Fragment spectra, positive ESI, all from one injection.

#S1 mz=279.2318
(55.055 6.7) C4H7+
(67.055 63.2) C5H7+
(69.071 16.6) C5H9+
(80.949 7.6)
(81.071 100.0) C6H9+
(82.074 7.4)
(83.086 14.3) C6H11+
(93.070 9.6) C7H9+
(95.086 99.5) C7H11+
(97.102 8.9) C7H13+
(107.086 12.5) C8H11+
(109.102 41.6) C8H13+
(119.086 8.3) C9H11+
(121.102 10.0) C9H13+
(123.117 27.3) C9H15+
(131.086 6.3) C10H11+
(133.101 9.2) C10H13+
(135.117 13.9) C10H15+
(137.133 15.8) C10H17+
(147.117 7.3) C11H15+
(149.133 9.7) C11H17+
(151.148 7.3) C11H19+
(159.117 6.8)
(173.133 7.1)
(219.057 8.3)
(245.227 8.1)
(263.237 7.6)
(279.232 27.7) precursor
Call: Composition C18H31O2+; not identified further. Likely class: Fatty Acyls. Estimated probability 1.00. RT 5.4 min.

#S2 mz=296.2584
(55.019 16.9) C3H3O+
(55.055 25.4) C4H7+
(57.071 62.0) C4H9+
(67.055 59.4) C5H7+
(69.071 68.1) C5H9+
(71.086 32.2) C5H11+
(79.055 26.0) C6H7+
(81.071 96.2) C6H9+
(83.086 69.6) C6H11+
(93.070 54.4) C7H9+
(95.086 92.5) C7H11+
(97.102 27.4) C7H13+
(107.086 56.5) C8H11+
(109.102 52.0) C8H13+
(121.101 100.0) C9H13+
(123.117 27.0) C9H15+
(127.112 18.8) C8H15O+
(135.117 75.6) C10H15+
(137.133 22.8) C10H17+
(141.127 18.2) C9H17O+
(149.133 34.9) C11H17+
(153.127 28.0) C10H17O+
(167.143 22.8) C11H19O+
(233.226 75.1) C17H29+
(243.210 26.0) C18H27+
(261.221 43.7) C18H29O+
(279.232 78.3) C18H31O2+
(296.258 33.7) precursor
Call: Composition C18H34NO2+; not identified further. Estimated probability 1.00. RT 5.4 min.

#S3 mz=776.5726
(57.071 45.3) C4H9+
(69.071 5.7) C5H9+
(71.086 33.3) C5H11+
(73.065 8.1) C4H9O+
(83.086 3.2)
(85.102 26.7) C6H13+
(87.045 14.5) C4H7O2+
(89.060 100.0) C4H9O2+
(90.064 3.4)
(97.102 6.2) C7H13+
(99.117 4.3) C7H15+
(111.117 5.1) C8H15+
(113.133 2.9)
(117.091 10.8) C6H13O2+
(131.071 4.2) C6H11O3+
(133.086 59.5) C6H13O3+
(134.090 3.4)
(135.102 2.2)
(161.117 2.2)
(175.097 2.6)
(177.112 11.2) C8H17O4+
(221.139 2.6)
(301.274 2.2)
Call: Likely formula C38H78O14 ([M+NH4]+, ion C38H82NO14+). Likely class: Organooxygen compounds. Estimated probability 0.93. RT 5.6 min.
Ranked candidates for C38H78O14 [M+NH4]+: 0.47 CCCCCCCCCCCCOCCOCCOCCOCCOCCOCCOCCOCCOCCOCCOCCOCCOCCO; 0.53 something else

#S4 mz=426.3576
(60.082 11.0) C3H10N+
(69.071 2.4)
(71.086 2.2)
(85.029 100.0) C4H5O2+
(86.032 3.8)
(89.060 3.0)
(91.888 5.1)
(95.086 2.1)
(97.102 2.4)
(367.285 3.4)
(426.358 31.0) precursor
Call: Composition C25H48NO4+; not identified further. Likely class: Fatty Acyls. Estimated probability 1.00. RT 5.6 min.

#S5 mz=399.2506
(55.055 33.8) C4H7+
(57.071 76.4) C4H9+ from *CCCC
(58.074 3.2)
(59.050 8.4) C3H7O+
(59.061 4.6)
(71.086 2.4)
(83.086 29.3) C6H11+
(85.102 2.6)
(89.060 2.7)
(91.888 4.3)
(98.985 14.5) H4O4P+
(101.097 29.2) C6H13O+ from *CCOCCCC
(125.000 5.9) C2H6O4P+
(143.011 14.8) C2H8O5P+
(199.073 100.0) C6H16O5P+
(200.077 5.0)
(201.077 2.4)
(225.089 2.4)
(243.100 2.0)
(299.162 32.4) C12H28O6P+ from *OP(=O)(OCCOCCCC)OCCOCCCC
(300.166 4.4)
(343.222 4.8)
(399.250 4.1) precursor
Call: C18H39O7P, seen as [M+H]+; assigned to Tri(butoxyethyl)phosphate, CCCCOCCOP(=O)(OCCOCCCC)OCCOCCCC. Likely class: Organic phosphoric acids and derivatives. Estimated probability 0.96. RT 5.6 min.
Ranked candidates for C18H39O7P [M+H]+: 0.96 Tri(butoxyethyl)phosphate, CCCCOCCOP(=O)(OCCOCCCC)OCCOCCCC; 0.04 something else

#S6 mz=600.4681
(57.071 44.1) C4H9+
(69.071 4.2) C5H9+
(71.086 35.6) C5H11+
(73.029 2.1)
(73.065 7.4) C4H9O+
(83.086 3.3) C6H11+
(85.102 28.1) C6H13+
(87.045 8.3) C4H7O2+
(89.060 100.0) C4H9O2+
(90.064 4.0)
(97.102 5.5) C7H13+
(99.117 3.3) C7H15+
(111.117 5.0) C8H15+
(117.091 7.1) C6H13O2+
(131.070 2.5) C6H11O3+
(133.086 63.4) C6H13O3+
(134.089 3.2)
(177.112 15.1) C8H17O4+
(221.138 2.8) C10H21O5+
Call: Putatively Polidocanol (C30H62O10, [M+NH4]+): C(COCCOCCO)OCCOCCOCCOCCOCCOCCOCCCCCCCCCCCC Chain, branch and double-bond positions are not determined. RT 5.6 min.

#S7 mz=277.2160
(55.055 12.7) C4H7+
(64.978 14.4)
(67.055 44.0) C5H7+
(69.071 32.0) C5H9+
(79.055 41.4) C6H7+
(80.949 41.0)
(81.034 22.9) C5H5O+
(81.071 49.6) C6H9+
(91.055 24.0) C7H7+
(93.070 59.0) C7H9+
(95.050 27.1) C6H7O+
(95.086 35.6) C7H11+
(105.070 18.5) C8H9+
(107.086 42.9) C8H11+
(109.102 14.8) C8H13+
(119.086 12.6) C9H11+
(121.101 14.0) C9H13+
(131.086 15.8) C10H11+
(135.117 16.5) C10H15+
(143.086 12.6) C11H11+
(145.101 14.0) C11H13+
(147.117 19.9) C11H15+
(149.024 23.2)
(149.132 17.8) C11H17+
(151.112 25.1) C10H15O+
(161.132 23.9) C12H17+
(219.057 32.8)
(277.216 100.0) precursor
Call: Composition C18H29O2+; not identified further. Estimated probability 1.00. RT 5.7 min.

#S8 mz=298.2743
(55.055 8.6) C4H7+
(57.071 17.2) C4H9+
(58.984 5.4)
(62.061 100.0) C2H8NO+
(63.064 5.0)
(67.055 14.0) C5H7+
(69.071 27.5) C5H9+
(71.086 7.7) C5H11+
(81.071 26.1) C6H9+
(82.918 4.7)
(83.086 24.9) C6H11+
(84.907 6.5)
(91.887 4.7)
(93.070 5.5) C7H9+
(95.086 28.9) C7H11+
(97.102 22.6) C7H13+
(109.102 15.5) C8H13+
(111.117 6.2) C8H15+
(121.101 7.0) C9H13+
(123.117 6.8) C9H15+
(133.101 10.4) C10H13+
(135.117 6.3) C10H15+
(136.120 5.2)
(190.090 4.7)
(245.226 10.1) C18H29+
(263.237 7.7)
(281.248 10.5) C18H33O2+
(298.274 14.2) precursor
Call: [M+H]+ of NAE 16:1, C18H35NO2 (rule-based lipid annotation). RT 5.7 min.

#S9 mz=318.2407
(57.071 15.0) C4H9+
(71.086 17.7) C5H11+
(81.070 3.3) C6H9+
(85.102 10.4) C6H13+
(89.061 11.7)
(90.977 8.8)
(92.058 3.6)
(92.955 3.4)
(104.070 3.0)
(151.097 8.9)
(176.939 3.4)
(243.139 3.6)
(268.015 3.6)
(304.216 4.7)
(318.240 100.0) precursor
Call: Composition C18H33NNaO2+; not identified further. This ion alone may not settle the call. Estimated probability 0.97. RT 5.7 min.

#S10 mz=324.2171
(57.071 8.9) C4H9+
(67.055 6.0) C5H7+
(69.071 6.2) C5H9+
(71.086 10.0) C5H11+
(78.009 5.6)
(81.070 7.8) C6H9+
(85.102 7.7) C6H13+
(90.977 7.4)
(91.886 7.0)
(91.889 9.7)
(95.086 8.6) C7H11+
(109.102 9.4) C8H13+
(149.023 100.0) C8H5O3+
(150.027 13.9)
(155.973 5.4)
(203.770 7.1)
Call: Composition C18H30NO4+; not identified further. Likely class: Benzene and substituted derivatives. Estimated probability 0.98. RT 5.8 min.

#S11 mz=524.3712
(57.071 2.1)
(60.082 5.9) C3H10N+
(86.097 19.9) C5H12N+
(89.060 3.8)
(104.107 92.2) C5H14NO+
(105.111 4.6)
(125.000 6.6) C2H6O4P+
(184.073 100.0) C5H15NO4P+
(185.077 5.4)
(341.305 3.5)
(524.371 5.7) precursor
Call: Lipid: LPC 18:0 (C26H54NO7P, [M+H]+). RT 5.8 min.

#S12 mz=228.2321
(57.071 4.5) C4H9+
(69.071 1.4) C5H9+
(71.050 0.5) C4H7O+
(71.086 2.1) C5H11+
(74.061 3.1) C3H8NO+
(81.070 0.8) C6H9+
(83.086 1.0) C6H11+
(85.102 0.9) C6H13+
(88.076 13.2) C4H10NO+
(89.080 0.5)
(95.086 0.9) C7H11+
(97.102 0.7) C7H13+
(100.076 0.7) C5H10NO+
(102.092 8.6) C5H12NO+
(103.095 0.5)
(109.102 0.7) C8H13+
(116.107 2.5) C6H14NO+
(130.123 0.9) C7H16NO+
(144.138 0.7) C8H18NO+
(158.154 0.5)
(163.940 0.7)
(228.232 100.0) precursor
Call: [M+H]+ of C14H29NO: Tetradecanamide, CCCCCCCCCCCCCC(N)=O, or an isomer much like it. Likely class: Fatty Acyls. Estimated probability 0.93. RT 5.8 min.
Ranked candidates for C14H29NO [M+H]+: 0.93 Tetradecanamide, CCCCCCCCCCCCCC(N)=O; 0.07 something else

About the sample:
Species: Homo sapiens
MS platform: Q Exactive
Study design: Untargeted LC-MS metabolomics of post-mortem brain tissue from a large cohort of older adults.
Material: brain tissue
Dataset: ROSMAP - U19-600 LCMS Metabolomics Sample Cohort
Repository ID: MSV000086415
